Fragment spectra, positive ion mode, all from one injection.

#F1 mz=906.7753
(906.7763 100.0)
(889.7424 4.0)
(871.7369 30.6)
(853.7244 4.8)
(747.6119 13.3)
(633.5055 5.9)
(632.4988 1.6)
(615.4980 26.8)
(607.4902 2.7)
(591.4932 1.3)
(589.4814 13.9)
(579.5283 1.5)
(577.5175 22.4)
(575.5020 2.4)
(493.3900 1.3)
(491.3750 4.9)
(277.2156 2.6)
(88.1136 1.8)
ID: Ion formula C55H104NO8+; adduct and structure open. Class: Glycerolipids. It comes off at 527 s.
Peak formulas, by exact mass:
277.2156 = C18H29O2+
491.3750 = C30H51O5+
493.3900 = C30H53O5+
575.5020 = C37H67O4+
577.5175 = C37H69O4+
589.4814 = C37H65O5+
607.4902 = C37H67O6+
633.5055 = C39H69O6+
747.6119 = C46H83O7+ (loss of C9H21NO)
853.7244 = C55H97O6+ (loss of 2 H2O + NH3)
871.7369 = C55H99O7+ (loss of H2O + NH3)
906.7763 = precursor

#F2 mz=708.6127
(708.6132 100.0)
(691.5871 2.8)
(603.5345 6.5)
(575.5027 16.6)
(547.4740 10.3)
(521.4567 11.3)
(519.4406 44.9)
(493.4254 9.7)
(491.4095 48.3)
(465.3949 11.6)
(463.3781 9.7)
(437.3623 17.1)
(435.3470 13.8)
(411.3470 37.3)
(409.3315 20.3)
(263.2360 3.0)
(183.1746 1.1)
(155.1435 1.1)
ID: Level 3: TG 40:2 | C43H78O6 | [M+NH4]+. Sum composition; the individual chains are not resolved. It comes off at 527 s.
Peak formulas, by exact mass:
263.2360 = C18H31O+
409.3315 = C25H45O4+
411.3470 = C25H47O4+
435.3470 = C27H47O4+
437.3623 = C27H49O4+
463.3781 = C29H51O4+
465.3949 = C29H53O4+
491.4095 = C31H55O4+
493.4254 = C31H57O4+
519.4406 = C33H59O4+ (loss of C10H23NO2)
521.4567 = C33H61O4+ (loss of C10H21NO2)
547.4740 = C35H63O4+ (loss of C8H19NO2)
575.5027 = C37H67O4+ (loss of C6H15NO2)
603.5345 = C39H71O4+ (loss of C4H11NO2)
691.5871 = C43H79O6+ (loss of NH3)
708.6132 = precursor

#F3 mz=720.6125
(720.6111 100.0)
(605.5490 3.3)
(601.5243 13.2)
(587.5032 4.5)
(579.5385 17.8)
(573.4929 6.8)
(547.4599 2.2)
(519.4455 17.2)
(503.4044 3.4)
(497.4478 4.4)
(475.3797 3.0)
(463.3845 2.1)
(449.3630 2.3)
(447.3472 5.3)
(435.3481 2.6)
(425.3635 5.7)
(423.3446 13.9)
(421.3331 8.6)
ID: Ion formula C44H82NO6+; adduct and structure open. Class: Glycerolipids. It comes off at 528 s.
Peak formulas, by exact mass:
421.3331 = C26H45O4+
423.3446 = C26H47O4+
425.3635 = C26H49O4+
435.3481 = C27H47O4+
447.3472 = C28H47O4+
449.3630 = C28H49O4+
475.3797 = C30H51O4+
519.4455 = C33H59O4+
573.4929 = C37H65O4+ (loss of C7H17NO2)
579.5385 = C37H71O4+ (loss of C7H11NO2)
587.5032 = C38H67O4+ (loss of C6H15NO2)
605.5490 = C39H73O4+ (loss of C5H9NO2)
720.6111 = precursor

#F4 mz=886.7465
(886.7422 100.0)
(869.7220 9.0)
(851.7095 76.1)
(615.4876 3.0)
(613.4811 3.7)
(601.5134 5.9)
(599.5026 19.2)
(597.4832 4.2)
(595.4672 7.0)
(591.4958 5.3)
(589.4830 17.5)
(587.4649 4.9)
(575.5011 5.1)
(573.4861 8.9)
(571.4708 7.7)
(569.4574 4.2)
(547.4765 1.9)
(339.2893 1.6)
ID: Ion formula probably C55H100NO7+. It comes off at 529 s.
Peak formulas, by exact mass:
569.4574 = C37H61O4+
571.4708 = C37H63O4+
573.4861 = C37H65O4+
575.5011 = C37H67O4+
587.4649 = C37H63O5+
589.4830 = C37H65O5+
591.4958 = C37H67O5+
599.5026 = C39H67O4+
613.4811 = C39H65O5+
851.7095 = C55H95O6+ (loss of H2O + NH3)
869.7220 = C55H97O7+ (loss of NH3)
886.7422 = precursor

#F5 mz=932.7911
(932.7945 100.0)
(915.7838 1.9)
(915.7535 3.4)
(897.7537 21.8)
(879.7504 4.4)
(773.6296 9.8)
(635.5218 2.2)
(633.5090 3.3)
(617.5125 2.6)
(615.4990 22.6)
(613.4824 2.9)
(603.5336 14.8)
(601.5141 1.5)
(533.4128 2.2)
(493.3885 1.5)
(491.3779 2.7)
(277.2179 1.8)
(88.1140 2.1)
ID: Ion formula C57H106NO8+; adduct and structure open. Class: Glycerolipids. It comes off at 529 s.
Peak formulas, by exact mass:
277.2179 = C18H29O2+
493.3885 = C30H53O5+
603.5336 = C39H71O4+
615.4990 = C39H67O5+
617.5125 = C39H69O5+
633.5090 = C39H69O6+
635.5218 = C39H71O6+
773.6296 = C48H85O7+ (loss of C9H21NO)
879.7504 = C57H99O6+ (loss of 2 H2O + NH3)
897.7537 = C57H101O7+ (loss of H2O + NH3)
932.7945 = precursor

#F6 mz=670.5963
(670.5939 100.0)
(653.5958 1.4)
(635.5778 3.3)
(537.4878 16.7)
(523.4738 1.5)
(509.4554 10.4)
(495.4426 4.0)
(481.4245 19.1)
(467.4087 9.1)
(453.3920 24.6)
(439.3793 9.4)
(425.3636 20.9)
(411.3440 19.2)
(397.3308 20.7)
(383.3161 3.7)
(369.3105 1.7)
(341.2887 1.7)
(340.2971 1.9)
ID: Lipid: TG 37:0 (C40H76O6, [M+NH4]+). Only the total of carbons and double bonds is known. It comes off at 531 s.
Peak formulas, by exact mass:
383.3161 = C23H43O4+
397.3308 = C24H45O4+
411.3440 = C25H47O4+
425.3636 = C26H49O4+
439.3793 = C27H51O4+
453.3920 = C28H53O4+
467.4087 = C29H55O4+
481.4245 = C30H57O4+ (loss of C10H23NO2)
495.4426 = C31H59O4+ (loss of C9H21NO2)
509.4554 = C32H61O4+ (loss of C8H19NO2)
523.4738 = C33H63O4+ (loss of C7H17NO2)
537.4878 = C34H65O4+ (loss of C6H15NO2)
670.5939 = precursor

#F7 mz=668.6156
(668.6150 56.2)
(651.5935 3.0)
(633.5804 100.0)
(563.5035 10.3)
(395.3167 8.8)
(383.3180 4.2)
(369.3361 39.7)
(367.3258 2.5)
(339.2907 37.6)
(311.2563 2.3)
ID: Level 3: DG 18:1_20:0 | C41H78O5 | [M+NH4]+. Double-bond positions are not determined. It comes off at 533 s.
Peak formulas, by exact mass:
339.2907 = C21H39O3+
369.3361 = C23H45O3+
383.3180 = C23H43O4+
633.5804 = C41H77O4+ (loss of H2O + NH3)
668.6150 = precursor

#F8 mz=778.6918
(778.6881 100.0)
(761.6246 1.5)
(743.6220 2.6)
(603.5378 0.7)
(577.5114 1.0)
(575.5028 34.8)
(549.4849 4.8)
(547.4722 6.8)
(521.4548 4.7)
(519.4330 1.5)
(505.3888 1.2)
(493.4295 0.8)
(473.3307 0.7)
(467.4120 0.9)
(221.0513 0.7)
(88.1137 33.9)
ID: Ion C48H92NO6+, likely [M+NH4]+ of C48H88O6; structure open. Class: Glycerolipids. It comes off at 534 s.
Peak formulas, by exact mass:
521.4548 = C33H61O4+
547.4722 = C35H63O4+
549.4849 = C35H65O4+
575.5028 = C37H67O4+
778.6881 = precursor

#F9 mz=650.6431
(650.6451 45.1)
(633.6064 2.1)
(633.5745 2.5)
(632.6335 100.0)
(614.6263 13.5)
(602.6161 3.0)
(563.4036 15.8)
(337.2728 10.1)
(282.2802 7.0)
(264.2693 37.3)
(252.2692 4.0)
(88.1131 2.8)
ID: Head-group and chain ions give ceramide: Cer 18:1;O2/24:0, C42H83NO3, [M+H]+. Double-bond positions are not determined. It comes off at 537 s.
Peak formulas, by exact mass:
264.2693 = C18H34N+
282.2802 = C18H36NO+
337.2728 = C21H37O3+
614.6263 = C42H80NO+ (loss of 2 H2O)
632.6335 = C42H82NO2+ (loss of H2O)
650.6451 = precursor

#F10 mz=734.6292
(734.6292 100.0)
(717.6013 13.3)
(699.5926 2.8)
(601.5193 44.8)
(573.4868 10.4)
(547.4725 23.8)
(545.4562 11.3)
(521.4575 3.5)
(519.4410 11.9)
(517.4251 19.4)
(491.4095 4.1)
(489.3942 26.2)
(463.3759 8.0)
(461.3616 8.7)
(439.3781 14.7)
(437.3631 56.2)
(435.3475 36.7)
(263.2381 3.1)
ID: Lipid: TG 42:3 (C45H80O6, [M+NH4]+). It comes off at 538 s.
Peak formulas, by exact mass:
263.2381 = C18H31O+
435.3475 = C27H47O4+
437.3631 = C27H49O4+
439.3781 = C27H51O4+
461.3616 = C29H49O4+
463.3759 = C29H51O4+
489.3942 = C31H53O4+
491.4095 = C31H55O4+
517.4251 = C33H57O4+
519.4410 = C33H59O4+
521.4575 = C33H61O4+
545.4562 = C35H61O4+ (loss of C10H23NO2)
547.4725 = C35H63O4+ (loss of C10H21NO2)
573.4868 = C37H65O4+ (loss of C8H19NO2)
601.5193 = C39H69O4+ (loss of C6H15NO2)
699.5926 = C45H79O5+ (loss of H2O + NH3)
717.6013 = C45H81O6+ (loss of NH3)
734.6292 = precursor

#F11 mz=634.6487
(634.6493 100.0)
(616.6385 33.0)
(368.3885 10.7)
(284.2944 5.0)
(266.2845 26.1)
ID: Ion formula C42H84NO2+; adduct and structure open. It comes off at 540 s.
Peak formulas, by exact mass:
266.2845 = C18H36N+
284.2944 = C18H38NO+
368.3885 = C24H50NO+
616.6385 = C42H82NO+ (loss of H2O)
634.6493 = precursor

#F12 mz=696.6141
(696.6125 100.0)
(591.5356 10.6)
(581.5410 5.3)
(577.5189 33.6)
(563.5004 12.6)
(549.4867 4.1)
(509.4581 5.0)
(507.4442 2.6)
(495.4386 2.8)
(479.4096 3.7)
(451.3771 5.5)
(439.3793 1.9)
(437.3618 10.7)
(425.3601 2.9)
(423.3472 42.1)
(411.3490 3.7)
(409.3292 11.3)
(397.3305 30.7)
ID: Lipid: TG 39:1 (C42H78O6, [M+NH4]+). It comes off at 541 s.
Peak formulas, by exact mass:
397.3305 = C24H45O4+
409.3292 = C25H45O4+
411.3490 = C25H47O4+
423.3472 = C26H47O4+
425.3601 = C26H49O4+
437.3618 = C27H49O4+
439.3793 = C27H51O4+
451.3771 = C28H51O4+
479.4096 = C30H55O4+
495.4386 = C31H59O4+
507.4442 = C32H59O4+ (loss of C10H23NO2)
509.4581 = C32H61O4+ (loss of C10H21NO2)
549.4867 = C35H65O4+ (loss of C7H17NO2)
563.5004 = C36H67O4+ (loss of C6H15NO2)
577.5189 = C37H69O4+ (loss of C5H13NO2)
591.5356 = C38H71O4+ (loss of C4H11NO2)
696.6125 = precursor

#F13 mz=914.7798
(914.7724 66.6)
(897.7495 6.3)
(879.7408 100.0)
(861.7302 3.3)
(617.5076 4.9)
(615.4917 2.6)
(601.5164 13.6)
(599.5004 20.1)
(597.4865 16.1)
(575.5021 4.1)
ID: Level 3: C57H100O7 | [M+NH4]+ | TG 54:5;O or isomer. Sum composition; the individual chains are not resolved. It comes off at 542 s.
Peak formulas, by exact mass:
597.4865 = C39H65O4+
599.5004 = C39H67O4+
861.7302 = C57H97O5+ (loss of 2 H2O + NH3)
879.7408 = C57H99O6+ (loss of H2O + NH3)
914.7724 = precursor

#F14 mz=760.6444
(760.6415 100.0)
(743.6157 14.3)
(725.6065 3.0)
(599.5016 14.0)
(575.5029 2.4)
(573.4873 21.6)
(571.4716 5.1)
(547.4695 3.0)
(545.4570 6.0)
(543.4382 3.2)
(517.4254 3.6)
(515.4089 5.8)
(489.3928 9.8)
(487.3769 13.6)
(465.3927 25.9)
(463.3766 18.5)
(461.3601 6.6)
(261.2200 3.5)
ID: Level 3: TG 44:4 | C47H82O6 | [M+NH4]+. It comes off at 543 s.
Peak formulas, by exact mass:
261.2200 = C18H29O+
461.3601 = C29H49O4+
463.3766 = C29H51O4+
465.3927 = C29H53O4+
487.3769 = C31H51O4+
489.3928 = C31H53O4+
515.4089 = C33H55O4+
517.4254 = C33H57O4+
543.4382 = C35H59O4+
545.4570 = C35H61O4+
547.4695 = C35H63O4+
571.4716 = C37H63O4+ (loss of C10H23NO2)
573.4873 = C37H65O4+ (loss of C10H21NO2)
575.5029 = C37H67O4+ (loss of C10H19NO2)
599.5016 = C39H67O4+ (loss of C8H19NO2)
725.6065 = C47H81O5+ (loss of H2O + NH3)
743.6157 = C47H83O6+ (loss of NH3)
760.6415 = precursor

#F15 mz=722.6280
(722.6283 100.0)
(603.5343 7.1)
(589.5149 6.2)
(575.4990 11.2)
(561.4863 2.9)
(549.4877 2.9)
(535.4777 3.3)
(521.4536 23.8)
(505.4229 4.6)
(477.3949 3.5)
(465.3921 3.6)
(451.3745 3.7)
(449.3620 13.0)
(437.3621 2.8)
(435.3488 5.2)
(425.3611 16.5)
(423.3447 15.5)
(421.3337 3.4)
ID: Level 3: TG 41:2 | C44H80O6 | [M+NH4]+. Only the total of carbons and double bonds is known. It comes off at 546 s.
Peak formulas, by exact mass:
421.3337 = C26H45O4+
423.3447 = C26H47O4+
425.3611 = C26H49O4+
435.3488 = C27H47O4+
437.3621 = C27H49O4+
449.3620 = C28H49O4+
465.3921 = C29H53O4+
477.3949 = C30H53O4+
505.4229 = C32H57O4+
521.4536 = C33H61O4+
549.4877 = C35H65O4+ (loss of C9H19NO2)
561.4863 = C36H65O4+ (loss of C8H19NO2)
589.5149 = C38H69O4+ (loss of C6H15NO2)
603.5343 = C39H71O4+ (loss of C5H13NO2)
722.6283 = precursor

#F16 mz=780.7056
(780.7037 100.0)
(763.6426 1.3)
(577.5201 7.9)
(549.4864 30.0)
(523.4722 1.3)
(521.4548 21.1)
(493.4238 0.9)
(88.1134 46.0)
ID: Ion formula C48H94NO6+; adduct and structure open. Class: Glycerolipids. It comes off at 547 s.
Peak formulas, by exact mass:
521.4548 = C33H61O4+
549.4864 = C35H65O4+
577.5201 = C37H69O4+
780.7037 = precursor

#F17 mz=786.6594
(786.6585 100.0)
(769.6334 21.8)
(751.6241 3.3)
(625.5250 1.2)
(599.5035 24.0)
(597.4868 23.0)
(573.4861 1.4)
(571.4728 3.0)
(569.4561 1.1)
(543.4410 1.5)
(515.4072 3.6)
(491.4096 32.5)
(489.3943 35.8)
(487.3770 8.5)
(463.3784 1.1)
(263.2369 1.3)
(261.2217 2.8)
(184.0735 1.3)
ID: Lipid: TG 46:5 (C49H84O6, [M+NH4]+). It comes off at 547 s.
Peak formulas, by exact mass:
261.2217 = C18H29O+
487.3770 = C31H51O4+
489.3943 = C31H53O4+
491.4096 = C31H55O4+
515.4072 = C33H55O4+
543.4410 = C35H59O4+
571.4728 = C37H63O4+
597.4868 = C39H65O4+ (loss of C10H23NO2)
599.5035 = C39H67O4+ (loss of C10H21NO2)
751.6241 = C49H83O5+ (loss of H2O + NH3)
769.6334 = C49H85O6+ (loss of NH3)
786.6585 = precursor

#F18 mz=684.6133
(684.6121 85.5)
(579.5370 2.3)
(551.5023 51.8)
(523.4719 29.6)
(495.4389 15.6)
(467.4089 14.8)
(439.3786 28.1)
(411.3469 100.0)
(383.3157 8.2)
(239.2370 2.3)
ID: Level 3: TG 38:0 | C41H78O6 | [M+NH4]+. Sum composition; the individual chains are not resolved. It comes off at 548 s.
Peak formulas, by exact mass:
383.3157 = C23H43O4+
411.3469 = C25H47O4+
439.3786 = C27H51O4+
467.4089 = C29H55O4+
495.4389 = C31H59O4+ (loss of C10H23NO2)
523.4719 = C33H63O4+ (loss of C8H19NO2)
551.5023 = C35H67O4+ (loss of C6H15NO2)
684.6121 = precursor

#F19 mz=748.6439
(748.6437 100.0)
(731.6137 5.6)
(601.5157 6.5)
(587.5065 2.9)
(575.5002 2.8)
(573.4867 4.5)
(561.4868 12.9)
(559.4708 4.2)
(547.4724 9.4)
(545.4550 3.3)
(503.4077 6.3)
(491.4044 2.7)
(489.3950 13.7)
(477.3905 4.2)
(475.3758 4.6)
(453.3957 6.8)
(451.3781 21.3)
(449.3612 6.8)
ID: [M+NH4]+ of TG 43:3, C46H82O6 (rule-based lipid annotation). Sum composition; the individual chains are not resolved. It comes off at 548 s.
Peak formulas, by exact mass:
449.3612 = C28H49O4+
451.3781 = C28H51O4+
453.3957 = C28H53O4+
475.3758 = C30H51O4+
477.3905 = C30H53O4+
489.3950 = C31H53O4+
503.4077 = C32H55O4+
545.4550 = C35H61O4+
547.4724 = C35H63O4+
559.4708 = C36H63O4+ (loss of C10H23NO2)
561.4868 = C36H65O4+ (loss of C10H21NO2)
573.4867 = C37H65O4+ (loss of C9H21NO2)
575.5002 = C37H67O4+ (loss of C9H19NO2)
587.5065 = C38H67O4+ (loss of C8H19NO2)
601.5157 = C39H69O4+ (loss of C7H17NO2)
731.6137 = C46H83O6+ (loss of NH3)
748.6437 = precursor

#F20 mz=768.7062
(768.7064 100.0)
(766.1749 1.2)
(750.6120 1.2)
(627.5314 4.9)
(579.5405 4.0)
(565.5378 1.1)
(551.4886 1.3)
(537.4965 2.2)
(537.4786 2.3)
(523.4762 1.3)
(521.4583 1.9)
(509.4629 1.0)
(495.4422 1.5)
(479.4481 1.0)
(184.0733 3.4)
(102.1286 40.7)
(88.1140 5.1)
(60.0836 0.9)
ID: Ion formula C47H94NO6+; adduct and structure open. It comes off at 548 s.

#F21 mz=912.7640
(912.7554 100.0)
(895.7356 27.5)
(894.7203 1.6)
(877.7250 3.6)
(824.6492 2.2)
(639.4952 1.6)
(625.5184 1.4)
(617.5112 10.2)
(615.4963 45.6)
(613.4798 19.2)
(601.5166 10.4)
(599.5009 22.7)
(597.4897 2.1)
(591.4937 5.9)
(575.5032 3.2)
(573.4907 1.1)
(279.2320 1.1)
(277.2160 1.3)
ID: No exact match. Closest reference: TG 53:5 ([M+NH4]+ 884.7702), shifted by +27.9949 (+CO). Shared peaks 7, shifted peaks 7. Ion C57H102NO7+, neutral C57H98O7. The scaffold is a hypothesis. It comes off at 549 s.
Peak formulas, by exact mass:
279.2320 = C18H31O2+
573.4907 = C37H65O4+
575.5032 = C37H67O4+
599.5009 = C39H67O4+
601.5166 = C39H69O4+
613.4798 = C39H65O5+
615.4963 = C39H67O5+
617.5112 = C39H69O5+
895.7356 = C57H99O7+ (loss of NH3)
912.7554 = precursor

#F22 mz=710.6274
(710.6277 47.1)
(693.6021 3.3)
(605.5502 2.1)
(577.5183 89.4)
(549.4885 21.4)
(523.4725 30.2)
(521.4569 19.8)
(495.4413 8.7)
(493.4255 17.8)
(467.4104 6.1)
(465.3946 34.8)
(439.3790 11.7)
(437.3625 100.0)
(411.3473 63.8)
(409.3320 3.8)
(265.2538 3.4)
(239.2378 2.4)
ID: Level 3: TG 40:1 | C43H80O6 | [M+NH4]+. Only the total of carbons and double bonds is known. It comes off at 551 s.
Peak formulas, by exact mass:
411.3473 = C25H47O4+
437.3625 = C27H49O4+
439.3790 = C27H51O4+
465.3946 = C29H53O4+
467.4104 = C29H55O4+
493.4255 = C31H57O4+
495.4413 = C31H59O4+
521.4569 = C33H61O4+ (loss of C10H23NO2)
523.4725 = C33H63O4+ (loss of C10H21NO2)
549.4885 = C35H65O4+ (loss of C8H19NO2)
577.5183 = C37H69O4+ (loss of C6H15NO2)
710.6277 = precursor

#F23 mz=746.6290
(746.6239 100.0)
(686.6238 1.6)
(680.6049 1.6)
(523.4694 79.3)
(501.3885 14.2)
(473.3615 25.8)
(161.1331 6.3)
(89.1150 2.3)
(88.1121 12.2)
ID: Ion formula probably C46H84NO6+. It comes off at 554 s.
Peak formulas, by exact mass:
161.1331 = C12H17+
473.3615 = C30H49O4+
523.4694 = C33H63O4+
746.6239 = precursor

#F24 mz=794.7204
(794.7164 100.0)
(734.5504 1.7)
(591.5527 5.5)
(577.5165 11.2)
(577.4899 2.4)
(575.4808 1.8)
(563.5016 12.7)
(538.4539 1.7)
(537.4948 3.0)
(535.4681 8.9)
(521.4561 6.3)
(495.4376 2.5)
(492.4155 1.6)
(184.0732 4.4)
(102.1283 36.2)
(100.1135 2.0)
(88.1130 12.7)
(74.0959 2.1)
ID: Ion formula C49H96NO6+; adduct and structure open. Class: Glycerolipids. It comes off at 554 s.
Peak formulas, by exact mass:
495.4376 = C31H59O4+
521.4561 = C33H61O4+
563.5016 = C36H67O4+
577.5165 = C37H69O4+
794.7164 = precursor

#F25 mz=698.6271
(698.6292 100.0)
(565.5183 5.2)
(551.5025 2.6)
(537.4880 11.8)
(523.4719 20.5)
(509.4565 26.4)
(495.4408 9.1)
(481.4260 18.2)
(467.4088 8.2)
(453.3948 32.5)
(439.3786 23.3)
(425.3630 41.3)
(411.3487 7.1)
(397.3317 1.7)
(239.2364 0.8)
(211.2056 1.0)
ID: triacylglycerol; TG 39:0; C42H80O6; [M+NH4]+. It comes off at 556 s.
Peak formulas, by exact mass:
397.3317 = C24H45O4+
411.3487 = C25H47O4+
425.3630 = C26H49O4+
439.3786 = C27H51O4+
453.3948 = C28H53O4+
467.4088 = C29H55O4+
481.4260 = C30H57O4+
495.4408 = C31H59O4+
509.4565 = C32H61O4+ (loss of C10H23NO2)
523.4719 = C33H63O4+ (loss of C9H21NO2)
537.4880 = C34H65O4+ (loss of C8H19NO2)
551.5025 = C35H67O4+ (loss of C7H17NO2)
565.5183 = C36H69O4+ (loss of C6H15NO2)
698.6292 = precursor

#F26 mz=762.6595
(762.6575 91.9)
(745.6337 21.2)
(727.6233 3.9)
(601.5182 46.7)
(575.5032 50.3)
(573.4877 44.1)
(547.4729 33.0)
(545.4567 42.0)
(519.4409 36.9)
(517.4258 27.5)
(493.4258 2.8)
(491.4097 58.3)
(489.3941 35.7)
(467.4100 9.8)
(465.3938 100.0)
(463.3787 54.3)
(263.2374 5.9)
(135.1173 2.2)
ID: Lipid: TG 44:3 (C47H84O6, [M+NH4]+). Only the total of carbons and double bonds is known. It comes off at 556 s.
Peak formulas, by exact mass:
263.2374 = C18H31O+
463.3787 = C29H51O4+
465.3938 = C29H53O4+
467.4100 = C29H55O4+
489.3941 = C31H53O4+
491.4097 = C31H55O4+
517.4258 = C33H57O4+
519.4409 = C33H59O4+
545.4567 = C35H61O4+
547.4729 = C35H63O4+
573.4877 = C37H65O4+ (loss of C10H23NO2)
575.5032 = C37H67O4+ (loss of C10H21NO2)
601.5182 = C39H69O4+ (loss of C8H19NO2)
745.6337 = C47H85O6+ (loss of NH3)
762.6575 = precursor

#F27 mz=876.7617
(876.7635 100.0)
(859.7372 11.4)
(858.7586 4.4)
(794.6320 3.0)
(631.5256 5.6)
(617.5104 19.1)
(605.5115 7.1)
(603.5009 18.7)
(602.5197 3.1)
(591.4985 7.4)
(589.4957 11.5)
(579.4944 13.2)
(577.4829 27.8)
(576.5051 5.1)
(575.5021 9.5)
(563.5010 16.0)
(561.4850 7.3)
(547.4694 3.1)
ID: Ion formula C54H102NO7+; adduct and structure open. Class: Glycerolipids. It comes off at 559 s.
Peak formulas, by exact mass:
547.4694 = C35H63O4+
561.4850 = C36H65O4+
563.5010 = C36H67O4+
575.5021 = C37H67O4+
577.4829 = C36H65O5+
579.4944 = C36H67O5+
591.4985 = C37H67O5+
602.5197 = C38H68NO4+
603.5009 = C38H67O5+
605.5115 = C38H69O5+
617.5104 = C39H69O5+
631.5256 = C40H71O5+
858.7586 = C54H100NO6+ (loss of H2O)
859.7372 = C54H99O7+ (loss of NH3)
876.7635 = precursor

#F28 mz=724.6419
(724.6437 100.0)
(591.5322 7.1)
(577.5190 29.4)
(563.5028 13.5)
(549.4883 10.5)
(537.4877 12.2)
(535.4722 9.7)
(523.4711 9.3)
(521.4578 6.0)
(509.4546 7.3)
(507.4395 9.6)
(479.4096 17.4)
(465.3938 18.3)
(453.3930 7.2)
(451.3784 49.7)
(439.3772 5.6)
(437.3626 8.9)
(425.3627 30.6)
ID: triacylglycerol; TG 41:1; C44H82O6; [M+NH4]+. Sum composition; the individual chains are not resolved. It comes off at 561 s.
Peak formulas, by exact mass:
425.3627 = C26H49O4+
437.3626 = C27H49O4+
439.3772 = C27H51O4+
451.3784 = C28H51O4+
453.3930 = C28H53O4+
465.3938 = C29H53O4+
479.4096 = C30H55O4+
507.4395 = C32H59O4+
509.4546 = C32H61O4+
521.4578 = C33H61O4+
523.4711 = C33H63O4+
535.4722 = C34H63O4+ (loss of C10H23NO2)
537.4877 = C34H65O4+ (loss of C10H21NO2)
549.4883 = C35H65O4+ (loss of C9H21NO2)
563.5028 = C36H67O4+ (loss of C8H19NO2)
577.5190 = C37H69O4+ (loss of C7H17NO2)
591.5322 = C38H71O4+ (loss of C6H15NO2)
724.6437 = precursor

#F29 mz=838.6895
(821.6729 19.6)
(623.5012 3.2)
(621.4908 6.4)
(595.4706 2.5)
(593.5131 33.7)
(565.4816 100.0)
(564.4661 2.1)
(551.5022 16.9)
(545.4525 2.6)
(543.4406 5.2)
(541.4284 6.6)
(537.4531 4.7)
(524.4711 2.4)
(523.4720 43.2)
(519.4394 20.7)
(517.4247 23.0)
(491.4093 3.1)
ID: [M+NH4]+ of TG 50:7, C53H88O6 (rule-based lipid annotation). Only the total of carbons and double bonds is known. It comes off at 561 s.
Peak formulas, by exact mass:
517.4247 = C33H57O4+
519.4394 = C33H59O4+
523.4720 = C33H63O4+
537.4531 = C33H61O5+
541.4284 = C35H57O4+
543.4406 = C35H59O4+
551.5022 = C35H67O4+
565.4816 = C35H65O5+
593.5131 = C37H69O5+
621.4908 = C41H65O4+
821.6729 = C53H89O6+ (loss of NH3)

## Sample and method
Organism: Homo sapiens
Sample: treatment: before acute exercise; material: subcutaneous adipose tissue; method: QTOF positive mode
Project: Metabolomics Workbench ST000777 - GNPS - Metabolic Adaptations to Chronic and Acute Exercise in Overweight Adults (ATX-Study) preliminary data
